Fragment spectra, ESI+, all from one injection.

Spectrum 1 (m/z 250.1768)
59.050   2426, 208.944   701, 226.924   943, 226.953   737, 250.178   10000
The ion is C13H25NNaO2+. Another ion of the same compound would help confirm this. Estimated probability 0.93. RT = 278 s.
Assigned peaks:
  m/z 250.178 C13H25NNaO2+ (precursor)
  m/z 59.050 C3H7O+ (C10H18NNaO lost)

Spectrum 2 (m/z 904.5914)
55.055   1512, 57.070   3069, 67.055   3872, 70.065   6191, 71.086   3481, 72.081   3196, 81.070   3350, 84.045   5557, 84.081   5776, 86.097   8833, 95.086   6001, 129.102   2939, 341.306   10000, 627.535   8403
Formula only (level 4): ion C47H87NO13P+; adduct uncertain. RT = 347 s.
Assigned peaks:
  m/z 627.535 C41H71O4+
  m/z 341.306 C21H41O3+
  m/z 95.086 C7H11+
  m/z 86.097 C5H12N+
  m/z 84.081 C5H10N+
  m/z 84.045 C4H6NO+
  m/z 81.070 C6H9+
  m/z 72.081 C4H10N+
  m/z 71.086 C5H11+
  m/z 70.065 C4H8N+
  m/z 67.055 C5H7+
  m/z 57.070 C4H9+
  m/z 55.055 C4H7+

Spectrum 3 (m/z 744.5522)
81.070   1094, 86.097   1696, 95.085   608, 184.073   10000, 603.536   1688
The ion is C41H79NO8P+. Class: Glycerophospholipids. Estimated probability 0.99. RT = 357 s.
Assigned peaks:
  m/z 603.536 C39H71O4+ (C2H8NO4P lost)
  m/z 184.073 C5H15NO4P+
  m/z 95.085 C7H11+
  m/z 86.097 C5H12N+
  m/z 81.070 C6H9+

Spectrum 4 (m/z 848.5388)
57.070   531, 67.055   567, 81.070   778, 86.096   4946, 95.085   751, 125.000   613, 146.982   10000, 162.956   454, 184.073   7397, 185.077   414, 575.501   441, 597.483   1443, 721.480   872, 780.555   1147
The ion is C45H80NNaO10P+. Another ion of the same compound would help confirm this. Estimated probability 0.90. RT = 533 s.
Assigned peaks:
  m/z 146.982 C2H5NaO4P+
  m/z 95.085 C7H11+
  m/z 86.096 C5H12N+
  m/z 81.070 C6H9+
  m/z 67.055 C5H7+
  m/z 57.070 C4H9+

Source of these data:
Run details: blank or medium control
